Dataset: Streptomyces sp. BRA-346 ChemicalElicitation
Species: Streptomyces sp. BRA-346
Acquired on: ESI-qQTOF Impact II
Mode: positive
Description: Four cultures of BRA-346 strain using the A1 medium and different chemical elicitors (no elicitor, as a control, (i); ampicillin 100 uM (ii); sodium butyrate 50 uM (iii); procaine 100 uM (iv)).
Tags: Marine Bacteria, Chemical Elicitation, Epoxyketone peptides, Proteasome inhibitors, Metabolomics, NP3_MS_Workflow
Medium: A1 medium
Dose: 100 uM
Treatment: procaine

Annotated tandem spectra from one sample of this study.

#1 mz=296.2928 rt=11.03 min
mz[57.0706] = 0.08 = C4H9+ | mz[100.0758] = 0.04 = C5H10NO+ | mz[130.1586] = 0.04 = C8H20N+ | mz[156.1380] = 0.17 = C9H18NO+ | mz[198.1830] = 0.04 | mz[240.2302] = 0.04 = C15H30NO+ (C4H8 lost) | mz[296.2946] = 1.00 = C19H38NO+ precursor
Assignment: C19H38NO+; most likely C19H37NO as [M+H]+. No structure assigned.

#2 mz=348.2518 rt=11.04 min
mz[57.0698] = 0.04 | mz[92.0503] = 0.11 = C6H6N+ | mz[120.0442] = 1.00 = C7H6NO+ | mz[121.0479] = 0.06 | mz[138.0542] = 0.19 = C7H8NO2+ | mz[139.0539] = 0.03
Assignment: Composition C21H34NO3+; not identified further. Likely class: Benzene and substituted derivatives.

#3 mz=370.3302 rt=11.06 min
mz[83.0494] = 0.01 | mz[111.0439] = 0.01 | mz[130.1582] = 0.16 = C8H20N+ | mz[131.1623] = 0.01 | mz[156.1378] = 0.02 | mz[198.1847] = 0.02 | mz[212.1998] = 0.34 = C13H26NO+ | mz[213.2029] = 0.04 | mz[240.1946] = 1.00 = C14H26NO2+ | mz[241.1983] = 0.12 | mz[258.2049] = 0.21 = C14H28NO3+ | mz[259.2073] = 0.02 | mz[370.3304] = 0.14 = C22H44NO3+ precursor
Assignment: C22H44NO3+; most likely C22H43NO3 as [M+H]+. No structure assigned. Likely class: Fatty Acyls.

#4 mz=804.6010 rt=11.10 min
mz[45.0330] = 0.03 | mz[57.0692] = 0.01 | mz[71.0852] = 0.03 | mz[73.0642] = 0.02 | mz[83.0847] = 0.02 | mz[85.1005] = 0.09 = C6H13+ | mz[87.0434] = 0.10 = C4H7O2+ | mz[89.0591] = 1.00 = C4H9O2+ | mz[90.0623] = 0.03 | mz[97.1001] = 0.02 | mz[99.1165] = 0.03 | mz[111.1166] = 0.02 | mz[113.1323] = 0.03 | mz[117.0903] = 0.08 = C6H13O2+ | mz[127.1472] = 0.04 | mz[131.0704] = 0.03 | mz[133.0851] = 0.80 = C6H13O3+ | mz[134.0886] = 0.05 | mz[135.1004] = 0.01 | mz[141.1635] = 0.02 | mz[175.0948] = 0.01 | mz[177.1112] = 0.20 = C8H17O4+ | mz[178.1152] = 0.01 | mz[197.2253] = 0.02 | mz[285.2766] = 0.01 | mz[804.6014] = 0.55 = C40H86NO14+ precursor
Assignment: C40H86NO14+; most likely C40H82O14 as [M+NH4]+. No structure assigned. Likely class: Organooxygen compounds.
Structure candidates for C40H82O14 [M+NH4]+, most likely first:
  CCCCCCCCCCCCCCOCCOCCOCCOCCOCCOCCOCCOCCOCCOCCOCCOCCOCCO, p=0.49
  something else, p=0.51

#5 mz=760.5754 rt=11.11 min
mz[45.0334] = 0.03 | mz[57.0699] = 0.02 | mz[71.0854] = 0.03 | mz[73.0651] = 0.02 | mz[83.0855] = 0.01 | mz[85.1008] = 0.12 = C6H13+ | mz[87.0435] = 0.07 = C4H7O2+ | mz[89.0592] = 1.00 = C4H9O2+ | mz[90.0625] = 0.03 | mz[97.1007] = 0.03 | mz[99.1162] = 0.02 | mz[107.0695] = 0.01 | mz[111.1160] = 0.02 | mz[113.1315] = 0.03 | mz[117.0909] = 0.08 = C6H13O2+ | mz[125.1322] = 0.01 | mz[127.1482] = 0.03 | mz[130.0479] = 0.01 | mz[131.0709] = 0.02 | mz[133.0855] = 0.70 = C6H13O3+ | mz[134.0890] = 0.03 | mz[141.1636] = 0.01 | mz[177.1118] = 0.19 = C8H17O4+ | mz[197.2263] = 0.02 | mz[221.1382] = 0.01 | mz[743.5504] = 0.02 | mz[760.5756] = 0.91 = C38H82NO13+ precursor
Assignment: C38H82NO13+; most likely C38H78O13 as [M+NH4]+. No structure assigned. Likely class: Organooxygen compounds.
Structure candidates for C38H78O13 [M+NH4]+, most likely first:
  CCCCCCCCCCCCCCOCCOCCOCCOCCOCCOCCOCCOCCOCCOCCOCCOCCO, p=0.30
  something else, p=0.70

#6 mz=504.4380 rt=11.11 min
mz[81.0702] = 0.05 | mz[93.0693] = 0.04 = C7H9+ | mz[95.0862] = 0.04 = C7H11+ | mz[107.0859] = 0.05 = C8H11+ | mz[109.1006] = 0.07 = C8H13+ | mz[119.0847] = 0.04 = C9H11+ | mz[128.1433] = 0.04 | mz[130.1586] = 0.57 = C8H20N+ | mz[131.1603] = 0.04 | mz[133.0999] = 0.08 = C10H13+ | mz[135.1162] = 0.07 = C10H15+ | mz[147.1161] = 0.07 = C11H15+ | mz[156.1370] = 0.11 = C9H18NO+ | mz[159.1167] = 0.05 = C12H15+ | mz[161.1318] = 0.04 = C12H17+ | mz[184.1696] = 0.04 = C11H22NO+ | mz[187.1473] = 0.03 = C14H19+ | mz[201.1637] = 0.03 = C15H21+ | mz[212.2002] = 0.77 = C13H26NO+ | mz[213.2044] = 0.06 | mz[215.1798] = 0.04 = C16H23+ | mz[226.2153] = 0.06 = C14H28NO+ | mz[238.2151] = 0.04 = C15H28NO+ | mz[468.4184] = 0.73 = C32H54NO+ (2 H2O lost) | mz[469.4214] = 0.18 | mz[486.4294] = 1.00 = C32H56NO2+ (H2O lost) | mz[487.4330] = 0.28 | mz[504.4392] = 0.79 = C32H58NO3+ precursor
Assignment: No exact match. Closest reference: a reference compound, CC(C)CCNC(=O)CCC(C)C1CCC2C3CCC4CC(O)CCC4(C)C3CC(O)C12C ([M+H]+ 462.3942), shifted by +42.0470 (+C3H6). Formula C32H57NO3, [M+H]+. Treat the relationship as a lead only.

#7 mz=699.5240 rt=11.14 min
mz[45.0334] = 0.03 | mz[57.0694] = 0.03 | mz[71.0859] = 0.04 = C5H11+ | mz[73.0647] = 0.03 | mz[85.1011] = 0.12 = C6H13+ | mz[87.0436] = 0.09 = C4H7O2+ | mz[89.0593] = 1.00 = C4H9O2+ | mz[90.0626] = 0.04 | mz[117.0907] = 0.09 = C6H13O2+ | mz[127.1476] = 0.03 | mz[131.0714] = 0.03 | mz[133.0855] = 0.84 = C6H13O3+ | mz[134.0890] = 0.03 | mz[177.1116] = 0.44 = C8H17O4+ | mz[178.1129] = 0.02 | mz[221.1372] = 0.18 = C10H21O5+ | mz[265.1637] = 0.05 = C12H25O6+ | mz[283.1751] = 0.05 = C12H27O7+ | mz[285.2779] = 0.28 = C18H37O2+ | mz[286.2801] = 0.03 | mz[309.1901] = 0.05 = C14H29O7+ | mz[327.1993] = 0.03 | mz[329.3038] = 0.18 = C20H41O3+ | mz[330.3068] = 0.03 | mz[353.2174] = 0.03 | mz[397.2384] = 0.02 | mz[503.3031] = 0.05 = C22H47O12+ | mz[699.5219] = 0.23 = C36H75O12+ precursor
Assignment: C36H75O12+; most likely C36H74O12 as [M+H]+. No structure assigned. Likely class: Organooxygen compounds.
Structure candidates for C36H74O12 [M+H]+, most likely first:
  CCCCCCCCCCCCCCOCCOCCOCCOCCOCCOCCOCCOCCOCCOCCOCCO, p=0.47
  something else, p=0.53

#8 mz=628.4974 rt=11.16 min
mz[45.0334] = 0.01 = C2H5O+ | mz[57.0696] = 0.01 = C4H9+ | mz[71.0850] = 0.01 = C5H11+ | mz[85.1009] = 0.06 = C6H13+ | mz[87.0435] = 0.02 = C4H7O2+ | mz[89.0593] = 0.49 = C4H9O2+ | mz[90.0626] = 0.01 | mz[97.1007] = 0.01 = C7H13+ | mz[99.1173] = 0.01 = C7H15+ | mz[113.1313] = 0.01 = C8H17+ | mz[117.0908] = 0.02 = C6H13O2+ | mz[133.0854] = 0.27 = C6H13O3+ | mz[134.0899] = 0.01 | mz[177.1114] = 0.09 = C8H17O4+ | mz[197.2250] = 0.01 = C14H29+ | mz[221.1377] = 0.02 = C10H21O5+ | mz[241.2535] = 0.01 = C16H33O+ | mz[265.1629] = 0.01 = C12H25O6+ | mz[283.1721] = 0.01 = C12H27O7+ | mz[285.2774] = 0.05 = C18H37O2+ | mz[309.1883] = 0.01 = C14H29O7+ | mz[329.3035] = 0.04 = C20H41O3+ | mz[415.2520] = 0.05 = C18H39O10+ | mz[416.2551] = 0.01 | mz[611.4711] = 0.35 = C32H67O10+ (NH3 lost) | mz[612.4734] = 0.11 | mz[613.4787] = 0.01 | mz[628.4971] = 1.00 = C32H70NO10+ precursor
Assignment: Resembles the [M+NH4]+ spectrum of Polidocanol (CCCCCCCCCCCCOCCOCCOCCOCCOCCOCCOCCOCCOCCO, m/z 600.4681); the precursor differs by +C2H4. Formula C32H66O10, [M+NH4]+. Likely change: C2H4 more (chain two carbons longer, or two methyls). The scaffold is a hypothesis.

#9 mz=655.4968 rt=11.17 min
mz[45.0336] = 0.04 = C2H5O+ | mz[57.0698] = 0.02 | mz[71.0855] = 0.04 | mz[83.0866] = 0.03 | mz[85.1013] = 0.11 = C6H13+ | mz[87.0437] = 0.11 = C4H7O2+ | mz[89.0593] = 1.00 = C4H9O2+ | mz[90.0632] = 0.05 | mz[97.1010] = 0.03 | mz[117.0907] = 0.08 = C6H13O2+ | mz[133.0854] = 0.85 = C6H13O3+ | mz[134.0902] = 0.04 | mz[161.1162] = 0.04 | mz[177.1114] = 0.54 = C8H17O4+ | mz[178.1159] = 0.03 | mz[197.2248] = 0.05 = C14H29+ | mz[221.1374] = 0.20 = C10H21O5+ | mz[241.2525] = 0.05 = C16H33O+ | mz[265.1637] = 0.06 = C12H25O6+ | mz[283.1750] = 0.05 = C12H27O7+ | mz[285.2769] = 0.31 = C18H37O2+ | mz[286.2831] = 0.04 | mz[309.1886] = 0.04 | mz[327.1989] = 0.03 | mz[329.3037] = 0.21 = C20H41O3+ | mz[330.3082] = 0.03 | mz[459.2790] = 0.14 = C20H43O11+ | mz[655.4957] = 0.36 = C34H71O11+ precursor
Assignment: C34H71O11+; most likely C34H70O11 as [M+H]+. No structure assigned. Likely class: Organooxygen compounds.
Structure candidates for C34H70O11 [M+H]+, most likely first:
  CCCCCCCCCCCCCCOCCOCCOCCOCCOCCOCCOCCOCCOCCOCCO, p=0.47
  something else, p=0.53

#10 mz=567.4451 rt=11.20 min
mz[45.0338] = 0.03 | mz[71.0849] = 0.03 | mz[85.1009] = 0.07 = C6H13+ | mz[87.0431] = 0.03 | mz[89.0593] = 0.83 = C4H9O2+ | mz[90.0626] = 0.02 | mz[97.1012] = 0.04 | mz[111.1158] = 0.02 | mz[117.0906] = 0.05 = C6H13O2+ | mz[127.1482] = 0.02 | mz[133.0853] = 1.00 = C6H13O3+ | mz[134.0884] = 0.03 | mz[177.1114] = 0.62 = C8H17O4+ | mz[178.1150] = 0.03 | mz[197.2261] = 0.08 = C14H29+ | mz[221.1375] = 0.16 = C10H21O5+ | mz[239.1480] = 0.02 | mz[241.2513] = 0.07 = C16H33O+ | mz[265.1627] = 0.04 | mz[283.1750] = 0.05 = C12H27O7+ | mz[285.2776] = 0.32 = C18H37O2+ | mz[286.2813] = 0.04 | mz[327.2020] = 0.05 = C14H31O8+ | mz[329.3038] = 0.15 = C20H41O3+ | mz[371.2262] = 0.33 = C16H35O9+ | mz[372.2281] = 0.03 | mz[523.4184] = 0.03 | mz[567.4454] = 0.47 = C30H63O9+ precursor
Assignment: C30H63O9+; most likely C30H62O9 as [M+H]+. No structure assigned. Likely class: Organooxygen compounds.
Structure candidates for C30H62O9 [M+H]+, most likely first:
  CCCCCCCCCCCCCCOCCOCCOCCOCCOCCOCCOCCOCCO, p=0.49
  something else, p=0.51

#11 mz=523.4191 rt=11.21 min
mz[45.0336] = 0.03 | mz[71.0849] = 0.03 | mz[85.1009] = 0.06 = C6H13+ | mz[89.0592] = 0.75 | mz[90.0626] = 0.03 | mz[97.1008] = 0.03 | mz[111.1164] = 0.02 | mz[113.1329] = 0.02 | mz[117.0911] = 0.05 = C6H13O2+ | mz[125.1320] = 0.02 | mz[127.1475] = 0.02 | mz[133.0853] = 1.00 | mz[134.0890] = 0.04 | mz[141.1633] = 0.02 | mz[177.1112] = 0.52 | mz[178.1153] = 0.03 | mz[197.2258] = 0.08 = C14H29+ | mz[221.1373] = 0.11 | mz[239.1477] = 0.04 = C10H23O6+ | mz[241.2513] = 0.07 = C16H33O+ | mz[283.1738] = 0.06 = C12H27O7+ | mz[285.2776] = 0.22 = C18H37O2+ | mz[286.2824] = 0.03 | mz[327.2001] = 0.37 = C14H31O8+ | mz[328.2052] = 0.03 | mz[329.3040] = 0.11 = C20H41O3+ | mz[479.3942] = 0.03 | mz[523.4181] = 0.32 = C28H59O8+ precursor
Assignment: C28H59O8+; most likely C28H58O8 as [M+H]+. No structure assigned. Likely class: Organooxygen compounds.
Structure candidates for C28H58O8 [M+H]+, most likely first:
  CCCCCCCCCCCCCCOCCOCCOCCOCCOCCOCCOCCO, p=0.45
  something else, p=0.55

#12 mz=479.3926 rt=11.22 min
mz[45.0333] = 0.04 = C2H5O+ | mz[57.0694] = 0.02 | mz[71.0851] = 0.02 | mz[85.1008] = 0.06 = C6H13+ | mz[89.0592] = 0.81 | mz[90.0626] = 0.02 | mz[97.1008] = 0.03 | mz[111.1167] = 0.02 | mz[113.1309] = 0.02 | mz[117.0906] = 0.02 | mz[127.1477] = 0.02 | mz[133.0853] = 1.00 | mz[134.0887] = 0.04 | mz[141.1631] = 0.02 | mz[177.1112] = 0.45 | mz[178.1145] = 0.03 | mz[195.1221] = 0.05 = C8H19O5+ | mz[197.2248] = 0.08 = C14H29+ | mz[221.1377] = 0.03 | mz[239.1478] = 0.05 = C10H23O6+ | mz[241.2518] = 0.05 = C16H33O+ | mz[257.0191] = 0.03 | mz[283.1741] = 0.44 = C12H27O7+ | mz[284.1764] = 0.04 | mz[285.2776] = 0.12 = C18H37O2+ | mz[286.2811] = 0.02 | mz[329.3048] = 0.03 | mz[479.3928] = 0.21 = C26H55O7+ precursor
Assignment: C26H55O7+; most likely C26H54O7 as [M+H]+. No structure assigned. Likely class: Organooxygen compounds.
Structure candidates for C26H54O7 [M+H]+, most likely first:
  3,6,9,12,15,18-Hexaoxadotriacontan-1-ol, CCCCCCCCCCCCCCOCCOCCOCCOCCOCCOCCO, p=0.47
  something else, p=0.53

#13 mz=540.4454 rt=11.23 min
mz[45.0336] = 0.03 | mz[57.0700] = 0.02 | mz[71.0856] = 0.02 | mz[85.1006] = 0.04 | mz[87.0438] = 0.01 | mz[89.0592] = 0.41 | mz[90.0632] = 0.02 | mz[97.1002] = 0.01 | mz[117.0907] = 0.02 | mz[133.0852] = 0.34 | mz[177.1114] = 0.20 | mz[197.2266] = 0.01 | mz[221.1374] = 0.05 | mz[241.2516] = 0.02 | mz[265.1636] = 0.02 | mz[283.1725] = 0.02 | mz[285.2775] = 0.13 = C18H37O2+ | mz[286.2803] = 0.01 | mz[327.1997] = 0.24 = C14H31O8+ | mz[328.2025] = 0.02 | mz[329.3044] = 0.09 | mz[330.3070] = 0.01 | mz[435.3657] = 0.01 | mz[479.3927] = 0.04 | mz[523.4188] = 1.00 = C28H59O8+ (NH3 lost) | mz[524.4224] = 0.33 | mz[525.4257] = 0.03 | mz[540.4452] = 0.58 = C28H62NO8+ precursor
Assignment: C28H62NO8+; most likely C28H58O8 as [M+NH4]+. No structure assigned. Likely class: Organooxygen compounds.
Structure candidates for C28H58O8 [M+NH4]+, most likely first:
  CCCCCCCCCCCCCCOCCOCCOCCOCCOCCOCCOCCO, p=0.52
  something else, p=0.48

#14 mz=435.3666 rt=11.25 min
mz[45.0332] = 0.05 = C2H5O+ | mz[57.0691] = 0.03 = C4H9+ | mz[71.0851] = 0.03 = C5H11+ | mz[85.1007] = 0.08 = C6H13+ | mz[87.0430] = 0.02 | mz[89.0589] = 0.81 | mz[90.0619] = 0.02 | mz[97.1006] = 0.02 = C7H13+ | mz[99.1162] = 0.01 = C7H15+ | mz[111.1166] = 0.01 = C8H15+ | mz[113.1323] = 0.02 = C8H17+ | mz[117.0901] = 0.02 = C6H13O2+ | mz[125.1308] = 0.01 | mz[127.1478] = 0.03 = C9H19+ | mz[133.0851] = 1.00 | mz[134.0882] = 0.05 | mz[141.1625] = 0.02 = C10H21+ | mz[151.0953] = 0.07 = C6H15O4+ | mz[177.1109] = 0.27 | mz[195.1224] = 0.05 = C8H19O5+ | mz[197.2247] = 0.05 = C14H29+ | mz[239.1476] = 0.53 = C10H23O6+ | mz[240.1511] = 0.04 | mz[241.2499] = 0.02 | mz[285.2769] = 0.05 | mz[329.3038] = 0.01 | mz[391.3394] = 0.02 | mz[435.3651] = 0.16 = C24H51O6+ precursor
Assignment: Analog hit: Laureth-5 | CCCCCCCCCCCCOCCOCCOCCOCCOCCO | [M+H]+ | delta +28.0313 | +C2H4. So [M+H]+ of C24H50O6. Most simply C2H4 more (chain two carbons longer, or two methyls), position undetermined.

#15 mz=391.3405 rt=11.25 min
mz[45.0334] = 0.06 = C2H5O+ | mz[57.0694] = 0.04 = C4H9+ | mz[71.0849] = 0.04 | mz[83.0853] = 0.02 | mz[85.1006] = 0.09 = C6H13+ | mz[87.0437] = 0.01 | mz[89.0592] = 1.00 | mz[97.1008] = 0.03 | mz[107.0697] = 0.06 = C4H11O3+ | mz[111.1183] = 0.01 | mz[113.1320] = 0.02 | mz[127.1484] = 0.02 | mz[133.0852] = 0.87 | mz[134.0878] = 0.04 | mz[141.1632] = 0.02 | mz[151.0959] = 0.10 = C6H15O4+ | mz[177.1114] = 0.18 | mz[195.1219] = 0.80 = C8H19O5+ | mz[196.1236] = 0.04 | mz[197.2254] = 0.04 = C14H29+ | mz[198.2295] = 0.01 | mz[285.2792] = 0.01 | mz[391.3409] = 0.07 = C22H47O5+ precursor
Assignment: Composition C22H47O5+; not identified further. Likely class: Organooxygen compounds.

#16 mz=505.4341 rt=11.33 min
mz[81.0691] = 0.02 | mz[83.0848] = 0.06 = C6H11+ | mz[95.0844] = 0.04 = C7H11+ | mz[97.1014] = 0.02 | mz[100.0761] = 0.02 | mz[100.1117] = 0.05 = C6H14N+ | mz[109.1003] = 0.03 | mz[114.0904] = 0.01 | mz[225.1953] = 0.22 = C13H25N2O+ | mz[226.1997] = 0.02 | mz[362.3405] = 1.00 = C24H44NO+ | mz[363.3433] = 0.23 | mz[380.3498] = 0.04 = C24H46NO2+ | mz[487.4218] = 0.02
Assignment: C31H57N2O3+; most likely C31H56N2O3 as [M+H]+. No structure assigned.

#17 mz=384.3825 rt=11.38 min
mz[57.0701] = 0.04 = C4H9+ | mz[120.0436] = 0.02 | mz[128.1066] = 0.03 | mz[130.1588] = 0.15 = C8H20N+ | mz[131.1619] = 0.02 | mz[198.1854] = 0.02 | mz[366.3716] = 1.00 = C24H48NO+ (H2O lost) | mz[367.3746] = 0.17 | mz[368.3863] = 0.03
Assignment: Tentative composition C24H50NO2+.

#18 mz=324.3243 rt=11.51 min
mz[55.0550] = 0.03 = C4H7+ | mz[88.0752] = 0.04 = C4H10NO+ | mz[102.0914] = 0.02 = C5H12NO+ | mz[242.2477] = 0.31 = C15H32NO+ (C6H10 lost) | mz[243.2484] = 0.04 | mz[324.3243] = 1.00 = C21H42NO+ precursor
Assignment: C21H42NO+; most likely C21H41NO as [M+H]+. No structure assigned.
Structure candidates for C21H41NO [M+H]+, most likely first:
  CCCCCCCCCCCCCCC(=O)NC1CCCCC1 (in silico), p=0.23
  something else, p=0.77

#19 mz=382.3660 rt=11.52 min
mz[57.0696] = 0.07 = C4H9+ | mz[69.0694] = 0.03 | mz[95.0849] = 0.08 = C7H11+ | mz[107.0689] = 0.03 | mz[109.1004] = 0.04 | mz[130.1585] = 1.00 = C8H20N+ | mz[131.0840] = 0.03 | mz[131.1614] = 0.06 | mz[132.1009] = 0.04 = C6H14NO2+ | mz[365.3654] = 0.03 | mz[382.3649] = 0.43 = C24H48NO2+ precursor
Assignment: C24H48NO2+; most likely C24H47NO2 as [M+H]+. No structure assigned. Likely class: Fatty Acyls.

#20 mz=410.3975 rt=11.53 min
mz[57.0700] = 0.04 | mz[69.0690] = 0.02 | mz[95.0848] = 0.02 | mz[100.0762] = 0.02 | mz[109.1018] = 0.02 | mz[130.1588] = 0.11 = C8H20N+ | mz[392.3862] = 1.00 = C26H50NO+ (H2O lost) | mz[393.3891] = 0.17 | mz[394.3918] = 0.04
Assignment: Composition C26H52NO2+; not identified further.

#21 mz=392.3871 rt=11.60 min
mz[57.0707] = 0.04 = C4H9+ | mz[69.0699] = 0.02 = C5H9+ | mz[81.0704] = 0.03 = C6H9+ | mz[86.0601] = 0.01 = C4H8NO+ | mz[95.0856] = 0.01 = C7H11+ | mz[109.1014] = 0.01 = C8H13+ | mz[128.1449] = 0.01 | mz[130.1591] = 0.10 = C8H20N+ | mz[131.1662] = 0.01 | mz[142.1214] = 0.01 = C8H16NO+ | mz[198.1852] = 0.01 = C12H24NO+ | mz[392.3873] = 1.00 = C26H50NO+ precursor
Assignment: Composition C26H50NO+; not identified further. Likely class: Fatty Acyls. Possibly an in-source product of 20.

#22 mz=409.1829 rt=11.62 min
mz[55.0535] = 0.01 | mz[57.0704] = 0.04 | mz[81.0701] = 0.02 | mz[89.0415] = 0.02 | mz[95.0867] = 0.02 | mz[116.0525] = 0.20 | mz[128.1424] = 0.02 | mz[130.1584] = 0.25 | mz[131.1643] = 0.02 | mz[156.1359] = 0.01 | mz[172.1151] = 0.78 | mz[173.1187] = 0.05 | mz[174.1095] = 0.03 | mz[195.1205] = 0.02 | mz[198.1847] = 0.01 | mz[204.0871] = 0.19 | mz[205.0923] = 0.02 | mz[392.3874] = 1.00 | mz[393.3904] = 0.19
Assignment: No confident match or formula.
